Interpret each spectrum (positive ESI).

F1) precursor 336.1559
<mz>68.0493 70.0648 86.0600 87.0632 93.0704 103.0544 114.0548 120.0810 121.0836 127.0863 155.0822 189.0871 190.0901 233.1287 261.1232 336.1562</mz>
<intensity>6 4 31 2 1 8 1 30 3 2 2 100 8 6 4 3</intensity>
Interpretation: Ion C16H22N3O5+, likely [M+H]+ of C16H21N3O5; structure open. Retention time: 5.7 min.
Candidates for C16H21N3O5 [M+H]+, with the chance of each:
NC(Cc1ccccc1)C(=O)N1CC(O)CC1C(=O)NCC(=O)O (in silico), p=22%
none of these, p=78%
Peak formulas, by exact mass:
m/z 68.0493 C4H6N+
m/z 86.0600 C4H8NO+
m/z 103.0544 C8H7+
m/z 120.0810 C8H10N+
m/z 189.0871 C7H13N2O4+
m/z 233.1287 C13H17N2O2+
m/z 261.1232 C14H17N2O3+ (loss of C2H5NO2)
m/z 336.1562 C16H22N3O5+ (precursor)

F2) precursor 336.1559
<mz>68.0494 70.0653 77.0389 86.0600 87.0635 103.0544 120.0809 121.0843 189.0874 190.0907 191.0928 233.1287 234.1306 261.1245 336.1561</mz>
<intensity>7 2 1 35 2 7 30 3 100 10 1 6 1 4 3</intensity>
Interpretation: Ion C16H22N3O5+, likely [M+H]+ of C16H21N3O5; structure open. Retention time: 5.8 min.
Candidates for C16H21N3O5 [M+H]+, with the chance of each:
NC(Cc1ccccc1)C(=O)N1CC(O)CC1C(=O)NCC(=O)O (in silico), p=22%
none of these, p=78%
Peak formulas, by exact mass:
m/z 68.0494 C4H6N+
m/z 86.0600 C4H8NO+
m/z 103.0544 C8H7+
m/z 120.0809 C8H10N+
m/z 189.0874 C7H13N2O4+
m/z 233.1287 C13H17N2O2+
m/z 336.1561 C16H22N3O5+ (precursor)

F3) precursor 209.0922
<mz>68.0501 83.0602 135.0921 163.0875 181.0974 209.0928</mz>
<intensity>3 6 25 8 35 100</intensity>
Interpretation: Composition C10H13N2O3+; not identified further. Retention time: 5.8 min.
Candidates, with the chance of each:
O=C(O)CCC1=NCC(CCC(=O)O)=NC1 as [M+H-H2O]+, p=22%
CC(C)(C(=O)O)c1ncc2c(n1)COC2 as [M+H]+, p=7%
none of these, p=71%
Peak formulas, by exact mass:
m/z 68.0501 C4H6N+
m/z 83.0602 C4H7N2+
m/z 135.0921 C8H11N2+ (loss of C2H2O3)
m/z 163.0875 C9H11N2O+ (loss of CH2O2)
m/z 181.0974 C9H13N2O2+ (loss of CO)
m/z 209.0928 C10H13N2O3+ (precursor)

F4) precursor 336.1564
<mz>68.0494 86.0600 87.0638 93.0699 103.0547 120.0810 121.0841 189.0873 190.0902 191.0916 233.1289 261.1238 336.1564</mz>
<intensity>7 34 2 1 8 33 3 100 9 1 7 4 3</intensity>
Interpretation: Ion C16H22N3O5+, likely [M+H]+ of C16H21N3O5; structure open. Retention time: 5.8 min.
Candidates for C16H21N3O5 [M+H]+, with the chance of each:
NC(Cc1ccccc1)C(=O)N1CC(O)CC1C(=O)NCC(=O)O (in silico), p=22%
none of these, p=78%
Peak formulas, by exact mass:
m/z 68.0494 C4H6N+
m/z 86.0600 C4H8NO+
m/z 103.0547 C8H7+
m/z 120.0810 C8H10N+
m/z 189.0873 C7H13N2O4+
m/z 233.1289 C13H17N2O2+
m/z 261.1238 C14H17N2O3+ (loss of C2H5NO2)
m/z 336.1564 C16H22N3O5+ (precursor)

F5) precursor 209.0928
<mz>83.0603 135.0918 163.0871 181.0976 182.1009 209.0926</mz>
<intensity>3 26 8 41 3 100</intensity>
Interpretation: Ion C10H13N2O3+, likely [M+H]+ of C10H12N2O3; structure open. Retention time: 5.8 min.
Peak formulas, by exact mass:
m/z 83.0603 C4H7N2+
m/z 135.0918 C8H11N2+ (loss of C2H2O3)
m/z 163.0871 C9H11N2O+ (loss of CH2O2)
m/z 181.0976 C9H13N2O2+ (loss of CO)
m/z 209.0926 C10H13N2O3+ (precursor)

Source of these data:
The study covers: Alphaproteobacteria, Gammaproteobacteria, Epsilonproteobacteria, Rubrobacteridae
MS platform: maXis
Material: bacterial cells
Extract: acetone extract of biomass
Method: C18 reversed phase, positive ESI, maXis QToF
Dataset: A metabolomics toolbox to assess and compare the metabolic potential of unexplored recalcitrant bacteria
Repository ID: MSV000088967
